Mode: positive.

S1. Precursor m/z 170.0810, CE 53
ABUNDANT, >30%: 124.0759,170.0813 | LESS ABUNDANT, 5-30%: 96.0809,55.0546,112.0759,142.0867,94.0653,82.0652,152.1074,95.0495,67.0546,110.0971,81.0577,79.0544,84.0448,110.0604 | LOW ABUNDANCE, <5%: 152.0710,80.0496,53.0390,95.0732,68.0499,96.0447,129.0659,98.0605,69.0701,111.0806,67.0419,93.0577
Composition C8H12NO3+; not identified further. (p = 1.00). Observed at 3.0 min.
Annotated peaks: 53.0390 C4H5+ | 55.0546 C4H7+ | 67.0546 C5H7+ | 79.0544 C6H7+ loss of C2H5NO3 | 80.0496 C5H6N+ loss of C3H6O3 | 82.0652 C5H8N+ loss of C3H4O3 | 84.0448 C4H6NO+ loss of C4H6O2 | 94.0653 C6H8N+ loss of C2H4O3 | 95.0495 C6H7O+ loss of C2H5NO2 | 96.0809 C6H10N+ loss of C2H2O3 | 110.0604 C6H8NO+ loss of C2H4O2 | 112.0759 C6H10NO+ loss of C2H2O2 | 124.0759 C7H10NO+ loss of CH2O2 | 142.0867 C7H12NO2+ loss of CO | 152.0710 C8H10NO2+ loss of H2O | 170.0813 C8H12NO3+ precursor

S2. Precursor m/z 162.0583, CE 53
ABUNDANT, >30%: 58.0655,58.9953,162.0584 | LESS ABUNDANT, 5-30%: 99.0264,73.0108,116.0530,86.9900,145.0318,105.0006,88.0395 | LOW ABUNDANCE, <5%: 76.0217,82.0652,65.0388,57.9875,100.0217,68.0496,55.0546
Composition C6H12NO2S+; not identified further. Class: Carboxylic acids and derivatives. (p = 1.00). Observed at 3.0 min.
Annotated peaks: 58.0655 C3H8N+ | 58.9953 C2H3S+ | 73.0108 C3H5S+ loss of C3H7NO2 | 76.0217 C2H6NS+ loss of C4H6O2 | 86.9900 C3H3OS+ loss of C3H9NO | 88.0395 C3H6NO2+ loss of C3H6S | 99.0264 C5H7S+ loss of CH5NO2 | 105.0006 C3H5O2S+ loss of C3H7N | 116.0530 C5H10NS+ loss of CH2O2 | 145.0318 C6H9O2S+ loss of NH3 | 162.0584 C6H12NO2S+ precursor

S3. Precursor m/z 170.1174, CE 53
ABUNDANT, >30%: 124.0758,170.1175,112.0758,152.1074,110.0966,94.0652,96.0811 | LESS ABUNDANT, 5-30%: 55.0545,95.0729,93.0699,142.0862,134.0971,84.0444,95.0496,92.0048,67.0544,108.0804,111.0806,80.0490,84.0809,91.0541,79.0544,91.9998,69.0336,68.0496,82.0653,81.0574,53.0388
C9H16NO2+; most likely C9H15NO2 as [M+H]+. No structure assigned. (p = 0.79). Observed at 3.0 min.
Annotated peaks: 53.0388 C4H5+ | 55.0545 C4H7+ | 67.0544 C5H7+ | 68.0496 C4H6N+ | 69.0336 C4H5O+ | 79.0544 C6H7+ loss of C3H9NO2 | 80.0490 C5H6N+ loss of C4H10O2 | 82.0653 C5H8N+ loss of C4H8O2 | 84.0444 C4H6NO+ loss of C5H10O | 84.0809 C5H10N+ loss of C4H6O2 | 91.0541 C7H7+ loss of C2H9NO2 | 93.0699 C7H9+ loss of C2H7NO2 | 94.0652 C6H8N+ loss of C3H8O2 | 95.0496 C6H7O+ loss of C3H9NO | 96.0811 C6H10N+ loss of C3H6O2 | 108.0804 C7H10N+ loss of C2H6O2 | 110.0966 C7H12N+ loss of C2H4O2 | 111.0806 C7H11O+ loss of C2H5NO | 112.0758 C6H10NO+ loss of C3H6O | 124.0758 C7H10NO+ loss of C2H6O | 134.0971 C9H12N+ loss of 2 H2O | 142.0862 C7H12NO2+ loss of C2H4 | 152.1074 C9H14NO+ loss of H2O | 170.1175 C9H16NO2+ precursor

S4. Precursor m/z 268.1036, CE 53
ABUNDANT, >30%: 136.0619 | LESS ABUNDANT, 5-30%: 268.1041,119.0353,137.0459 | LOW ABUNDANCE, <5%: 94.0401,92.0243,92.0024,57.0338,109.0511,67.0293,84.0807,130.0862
Level 2: Adenosine | C10H13N5O4 | [M+H]+ | Nc1ncnc2c1ncn2C1OC(CO)C(O)C1O. Observed at 4.2 min.
Annotated peaks: 57.0338 C3H5O+ | 92.0243 C4H2N3+ | 94.0401 C4H4N3+ | 109.0511 C4H5N4+ | 119.0353 C5H3N4+ | 136.0619 C5H6N5+ protonated adenine | 137.0459 C5H5N4O+ | 268.1041 C10H14N5O4+ precursor

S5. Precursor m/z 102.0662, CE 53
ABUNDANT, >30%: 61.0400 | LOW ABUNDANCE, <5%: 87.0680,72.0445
Composition C3H8N3O+; not identified further. (p = 1.00). Observed at 4.0 min.

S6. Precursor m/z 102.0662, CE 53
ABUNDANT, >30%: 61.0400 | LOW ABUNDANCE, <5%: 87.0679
Composition C3H8N3O+; not identified further. (p = 1.00). Observed at 3.6 min.

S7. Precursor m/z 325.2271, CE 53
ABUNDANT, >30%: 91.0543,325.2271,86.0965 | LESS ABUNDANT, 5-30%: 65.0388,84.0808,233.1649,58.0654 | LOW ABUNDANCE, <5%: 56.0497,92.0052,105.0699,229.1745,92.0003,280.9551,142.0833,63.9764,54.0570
Putatively Denatonium (C21H29N2O, [M]+): CC[N+](CC)(CC(=O)Nc1c(C)cccc1C)Cc1ccccc1. Observed at 3.6 min.
Annotated peaks: 56.0497 C3H6N+ | 58.0654 C3H8N+ | 65.0388 C5H5+ | 84.0808 C5H10N+ | 86.0965 C5H12N+ | 91.0543 C7H7+ benzyl/tropylium | 233.1649 C14H21N2O+ loss of C7H8 | 325.2271 C21H29N2O+ precursor

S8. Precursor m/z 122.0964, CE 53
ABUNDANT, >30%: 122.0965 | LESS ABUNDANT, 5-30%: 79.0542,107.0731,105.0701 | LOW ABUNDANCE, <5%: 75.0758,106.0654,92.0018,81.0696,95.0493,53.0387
C8H12N+; most likely C8H11N as [M+H]+. No structure assigned. (p = 1.00). Observed at 4.0 min.
Chance of each structure for C8H11N [M+H]+: 2,4,6-Trimethylpyridine, Cc1cc(C)nc(C)c1: 35% | 3,5-Xylidine, Cc1cc(C)cc(N)c1: 4% | 2,3,6-trimethylpyridine, Cc1ccc(C)c(C)n1: 3% | not listed: 58%
Annotated peaks: 53.0387 C4H5+ loss of C4H7N | 79.0542 C6H7+ loss of C2H5N | 81.0696 C6H9+ loss of C2H3N | 105.0701 C8H9+ loss of NH3 | 106.0654 C7H8N+ loss of CH4 | 107.0731 C7H9N+• | 122.0965 C8H12N+ precursor

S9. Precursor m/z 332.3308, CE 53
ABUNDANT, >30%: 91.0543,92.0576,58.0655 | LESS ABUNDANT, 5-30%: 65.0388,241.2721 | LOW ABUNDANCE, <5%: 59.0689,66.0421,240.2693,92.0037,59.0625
[M]+ of C23H42N: Benzyl-dimethyl-tetradecylammonium, CCCCCCCCCCCCCC[N+](C)(C)Cc1ccccc1, or an isomer much like it. Class: Benzene and substituted derivatives. (p = 0.95). Observed at 3.1 min.
Chance of each structure for C23H42N [M]+: Benzyl-dimethyl-tetradecylammonium, CCCCCCCCCCCCCC[N+](C)(C)Cc1ccccc1: 95% | not listed: 5%
Annotated peaks: 58.0655 C3H8N+ | 65.0388 C5H5+ | 91.0543 C7H7+

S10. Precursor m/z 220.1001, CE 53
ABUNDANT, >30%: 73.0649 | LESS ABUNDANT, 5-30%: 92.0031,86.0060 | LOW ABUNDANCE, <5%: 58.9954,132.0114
Composition C9H18NO3S+; not identified further. (p = 0.95). Observed at 3.5 min.
Annotated peaks: 58.9954 C2H3S+ | 73.0649 C4H9O+ | 86.0060 C3H4NS+ | 132.0114 C4H6NO2S+ loss of C5H12O

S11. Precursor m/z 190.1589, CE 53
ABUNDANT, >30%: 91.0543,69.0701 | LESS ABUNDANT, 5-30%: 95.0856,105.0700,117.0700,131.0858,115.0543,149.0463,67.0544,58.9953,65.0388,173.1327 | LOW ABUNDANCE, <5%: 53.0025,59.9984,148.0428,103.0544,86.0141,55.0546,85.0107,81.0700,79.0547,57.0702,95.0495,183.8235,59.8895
Composition C13H20N+; not identified further. (p = 1.00). Observed at 4.1 min.
Annotated peaks: 65.0388 C5H5+ | 67.0544 C5H7+ | 69.0701 C5H9+ | 91.0543 C7H7+ loss of C6H13N | 95.0856 C7H11+ loss of C6H9N | 105.0700 C8H9+ loss of C5H11N | 117.0700 C9H9+ loss of C4H11N | 131.0858 C10H11+ loss of C3H9N | 173.1327 C13H17+ loss of NH3

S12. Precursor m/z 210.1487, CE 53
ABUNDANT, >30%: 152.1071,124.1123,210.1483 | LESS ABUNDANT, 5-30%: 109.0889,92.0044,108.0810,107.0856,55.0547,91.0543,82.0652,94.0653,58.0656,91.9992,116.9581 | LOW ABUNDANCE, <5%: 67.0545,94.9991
C12H20NO2+; most likely C12H19NO2 as [M+H]+. No structure assigned. (p = 0.71). Observed at 3.0 min.
Annotated peaks: 55.0547 C4H7+ | 58.0656 C3H8N+ | 67.0545 C5H7+ | 82.0652 C5H8N+ | 91.0543 C7H7+ | 94.0653 C6H8N+ | 107.0856 C8H11+ | 108.0810 C7H10N+ | 124.1123 C8H14N+ loss of C4H6O2 | 152.1071 C9H14NO+ loss of C3H6O | 210.1483 C12H20NO2+ precursor

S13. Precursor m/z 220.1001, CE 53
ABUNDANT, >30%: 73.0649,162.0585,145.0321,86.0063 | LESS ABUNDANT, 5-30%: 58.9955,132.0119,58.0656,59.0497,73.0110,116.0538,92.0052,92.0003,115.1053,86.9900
C9H18NO3S+; most likely C9H17NO3S as [M+H]+. No structure assigned. (p = 0.91). Observed at 3.9 min.
Chance of each structure for C9H17NO3S [M+H]+: C=CCSCC(NC(C)CO)C(=O)O: 20% | not listed: 80%
Annotated peaks: 58.0656 C3H8N+ | 58.9955 C2H3S+ | 59.0497 C3H7O+ | 73.0110 C3H5S+ | 73.0649 C4H9O+ | 86.0063 C3H4NS+ | 86.9900 C3H3OS+ | 116.0538 C5H10NS+ | 132.0119 C4H6NO2S+ loss of C5H12O | 145.0321 C6H9O2S+ loss of C3H9NO | 162.0585 C6H12NO2S+ loss of C3H6O

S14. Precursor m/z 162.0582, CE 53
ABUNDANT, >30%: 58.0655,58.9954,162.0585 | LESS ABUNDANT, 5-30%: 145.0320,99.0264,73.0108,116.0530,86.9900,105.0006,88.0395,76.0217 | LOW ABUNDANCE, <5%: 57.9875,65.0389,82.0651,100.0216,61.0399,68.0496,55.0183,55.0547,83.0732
C6H12NO2S+; most likely C6H11NO2S as [M+H]+. No structure assigned. Class: Carboxylic acids and derivatives. (p = 1.00). Observed at 3.4 min.
Chance of each structure for C6H11NO2S [M+H]+: CC1(C)NC(C(=O)O)CS1: 29% | 2-ethyl-1,3-thiazolidine-4-carboxylic acid, CCC1NC(C(=O)O)CS1: 24% | 6-methylthiomorpholine-3-carboxylic acid, CC1CNC(C(=O)O)CS1: 4% | not listed: 43%
Annotated peaks: 58.0655 C3H8N+ | 58.9954 C2H3S+ | 73.0108 C3H5S+ loss of C3H7NO2 | 76.0217 C2H6NS+ loss of C4H6O2 | 86.9900 C3H3OS+ loss of C3H9NO | 88.0395 C3H6NO2+ loss of C3H6S | 99.0264 C5H7S+ loss of CH5NO2 | 105.0006 C3H5O2S+ loss of C3H7N | 116.0530 C5H10NS+ loss of CH2O2 | 145.0320 C6H9O2S+ loss of NH3 | 162.0585 C6H12NO2S+ precursor

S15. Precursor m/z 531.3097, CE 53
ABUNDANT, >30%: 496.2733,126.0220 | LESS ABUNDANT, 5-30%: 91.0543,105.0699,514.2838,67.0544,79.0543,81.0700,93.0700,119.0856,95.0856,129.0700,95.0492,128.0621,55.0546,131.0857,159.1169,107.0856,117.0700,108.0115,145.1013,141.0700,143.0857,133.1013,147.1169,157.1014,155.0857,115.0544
Best ion formula, uncertain: C26H47N2O7S+. This ion alone may not settle the call. (p = 0.52). Observed at 3.2 min.
Annotated peaks: 55.0546 C4H7+ | 67.0544 C5H7+ | 79.0543 C6H7+ | 81.0700 C6H9+ | 91.0543 C7H7+ | 93.0700 C7H9+ | 95.0492 C6H7O+ | 95.0856 C7H11+ | 105.0699 C8H9+ | 107.0856 C8H11+ | 108.0115 C2H6NO2S+ | 115.0544 C9H7+ | 117.0700 C9H9+ | 119.0856 C9H11+ | 126.0220 C2H8NO3S+ | 129.0700 C10H9+ | 131.0857 C10H11+ | 133.1013 C10H13+ | 141.0700 C11H9+ | 143.0857 C11H11+ | 145.1013 C11H13+ | 147.1169 C11H15+ | 155.0857 C12H11+ | 157.1014 C12H13+ | 159.1169 C12H15+ | 496.2733 C26H42NO6S+ loss of H2O + NH3 | 514.2838 C26H44NO7S+ loss of NH3

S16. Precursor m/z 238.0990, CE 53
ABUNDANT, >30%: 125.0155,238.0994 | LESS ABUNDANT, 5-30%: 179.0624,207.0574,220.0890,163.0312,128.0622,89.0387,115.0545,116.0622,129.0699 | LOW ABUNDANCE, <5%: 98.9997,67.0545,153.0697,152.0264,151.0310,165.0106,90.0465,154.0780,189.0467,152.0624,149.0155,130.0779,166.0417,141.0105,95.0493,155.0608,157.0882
[M+H]+ of Ketamine (C13H16ClNO); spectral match. CNC1(c2ccccc2Cl)CCCCC1=O. (Benzenoids > Benzene and substituted derivatives). Observed at 3.3 min.
Annotated peaks: 67.0545 C5H7+ | 115.0545 C9H7+ | 125.0155 C7H6Cl+ chlorobenzyl | 129.0699 C10H9+ | 141.0105 C7H6ClO+ loss of C6H11N | 149.0155 C9H6Cl+ loss of C4H11NO | 151.0310 C9H8Cl+ loss of C4H9NO | 152.0264 C8H7ClN+ loss of C5H10O | 163.0312 C10H8Cl+ loss of C3H9NO | 165.0106 C9H6ClO+ loss of C4H11N | 179.0624 C11H12Cl+ loss of C2H5NO | 189.0467 C12H10Cl+ loss of CH7NO | 207.0574 C12H12ClO+ loss of CH5N | 220.0890 C13H15ClN+ loss of H2O | 238.0994 C13H17ClNO+ precursor

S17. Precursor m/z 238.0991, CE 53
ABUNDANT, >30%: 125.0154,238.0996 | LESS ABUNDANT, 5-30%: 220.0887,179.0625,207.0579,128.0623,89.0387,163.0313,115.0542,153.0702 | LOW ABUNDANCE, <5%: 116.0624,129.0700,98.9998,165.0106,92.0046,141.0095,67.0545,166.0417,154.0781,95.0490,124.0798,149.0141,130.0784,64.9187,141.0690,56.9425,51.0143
Formula C13H16ClNO, ion [M+H]+. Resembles Ketamine (CNC1(c2ccccc2Cl)CCCCC1=O) but not peak for peak; possibly an isomer. Observed at 3.9 min.
Annotated peaks: 67.0545 C5H7+ | 115.0542 C9H7+ | 125.0154 C7H6Cl+ | 129.0700 C10H9+ | 141.0095 C7H6ClO+ loss of C6H11N | 163.0313 C10H8Cl+ loss of C3H9NO | 165.0106 C9H6ClO+ loss of C4H11N | 179.0625 C11H12Cl+ loss of C2H5NO | 207.0579 C12H12ClO+ loss of CH5N | 220.0887 C13H15ClN+ loss of H2O | 238.0996 C13H17ClNO+ precursor

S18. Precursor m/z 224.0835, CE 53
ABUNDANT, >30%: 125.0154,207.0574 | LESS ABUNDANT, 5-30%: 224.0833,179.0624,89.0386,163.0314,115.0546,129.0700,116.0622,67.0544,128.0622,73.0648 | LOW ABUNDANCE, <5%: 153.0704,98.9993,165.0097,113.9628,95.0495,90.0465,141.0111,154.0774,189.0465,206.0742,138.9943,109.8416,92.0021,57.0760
C12H14ClNO, [M+H]+: Norketamine or an isomer (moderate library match). C1CCC(N)(c2ccccc2Cl)C(=O)C1. Observed at 3.4 min.
Annotated peaks: 67.0544 C5H7+ | 95.0495 C6H7O+ | 115.0546 C9H7+ | 125.0154 C7H6Cl+ loss of C5H9NO | 129.0700 C10H9+ loss of C2H6ClNO | 138.9943 C7H4ClO+ loss of C5H11N | 141.0111 C7H6ClO+ loss of C5H9N | 163.0314 C10H8Cl+ loss of C2H7NO | 165.0097 C9H6ClO+ loss of C3H9N | 179.0624 C11H12Cl+ loss of CH3NO | 189.0465 C12H10Cl+ loss of H2O + NH3 | 206.0742 C12H13ClN+ loss of H2O | 207.0574 C12H12ClO+ loss of NH3 | 224.0833 C12H15ClNO+ precursor

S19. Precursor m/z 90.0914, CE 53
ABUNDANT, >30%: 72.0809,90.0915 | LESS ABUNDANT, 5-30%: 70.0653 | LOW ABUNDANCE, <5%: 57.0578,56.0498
Composition C4H12NO+; not identified further. Class: Organonitrogen compounds. May be an in-source fragment. (p = 1.00). Observed at 3.5 min.
Annotated peaks: 72.0809 C4H10N+ loss of H2O | 90.0915 C4H12NO+ precursor

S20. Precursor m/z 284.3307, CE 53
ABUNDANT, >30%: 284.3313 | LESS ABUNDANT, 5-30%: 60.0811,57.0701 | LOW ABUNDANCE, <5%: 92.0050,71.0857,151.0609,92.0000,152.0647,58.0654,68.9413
C19H42N+; most likely C19H42N as [M]+. No structure assigned. (p = 0.96). Observed at 3.4 min.
Chance of each structure for C19H42N [M]+: cetrimonium, CCCCCCCCCCCCCCCC[N+](C)(C)C: 17% | not listed: 83%
Annotated peaks: 57.0701 C4H9+ | 58.0654 C3H8N+ | 60.0811 C3H10N+ | 71.0857 C5H11+ | 284.3313 C19H42N+ precursor

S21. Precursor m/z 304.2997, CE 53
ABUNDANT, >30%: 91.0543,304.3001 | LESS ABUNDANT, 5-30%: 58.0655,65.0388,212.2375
[M]+ of C21H38N: Benzododecinium, CCCCCCCCCCCC[N+](C)(C)Cc1ccccc1, or an isomer much like it. (p = 0.97). Observed at 3.2 min.
Chance of each structure for C21H38N [M]+: Benzododecinium, CCCCCCCCCCCC[N+](C)(C)Cc1ccccc1: 97% | not listed: 3%
Annotated peaks: 58.0655 C3H8N+ | 65.0388 C5H5+ | 91.0543 C7H7+ | 212.2375 C14H30N+ loss of C7H8 | 304.3001 C21H38N+ precursor

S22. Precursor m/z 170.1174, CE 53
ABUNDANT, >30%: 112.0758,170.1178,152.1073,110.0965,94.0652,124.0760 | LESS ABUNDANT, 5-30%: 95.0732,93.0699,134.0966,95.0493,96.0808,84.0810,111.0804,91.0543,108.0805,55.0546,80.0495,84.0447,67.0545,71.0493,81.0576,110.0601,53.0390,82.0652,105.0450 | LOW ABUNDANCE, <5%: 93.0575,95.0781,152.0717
Composition C9H16NO2+; not identified further. (p = 0.99). Observed at 3.4 min.
Annotated peaks: 53.0390 C4H5+ | 55.0546 C4H7+ | 67.0545 C5H7+ | 71.0493 C4H7O+ loss of C5H9NO | 80.0495 C5H6N+ loss of C4H10O2 | 82.0652 C5H8N+ loss of C4H8O2 | 84.0447 C4H6NO+ loss of C5H10O | 84.0810 C5H10N+ loss of C4H6O2 | 91.0543 C7H7+ loss of C2H9NO2 | 93.0699 C7H9+ loss of C2H7NO2 | 94.0652 C6H8N+ loss of C3H8O2 | 95.0493 C6H7O+ loss of C3H9NO | 96.0808 C6H10N+ loss of C3H6O2 | 108.0805 C7H10N+ loss of C2H6O2 | 110.0601 C6H8NO+ loss of C3H8O | 110.0965 C7H12N+ loss of C2H4O2 | 111.0804 C7H11O+ loss of C2H5NO | 112.0758 C6H10NO+ loss of C3H6O | 124.0760 C7H10NO+ loss of C2H6O | 134.0966 C9H12N+ loss of 2 H2O | 152.1073 C9H14NO+ loss of H2O | 170.1178 C9H16NO2+ precursor

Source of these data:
Species: Mus musculus
Instrument: Thermo Q Exactive Orbitrap
Preparation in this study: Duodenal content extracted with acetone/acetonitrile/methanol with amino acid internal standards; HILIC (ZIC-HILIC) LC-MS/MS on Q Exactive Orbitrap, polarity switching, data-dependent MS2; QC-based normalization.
Sample: material: duodenum intestinal content; treatment: intracerebroventricular leptin; dose: 3 µg per mouse; time: 4 h after injection; sample source: Intestinal content
Data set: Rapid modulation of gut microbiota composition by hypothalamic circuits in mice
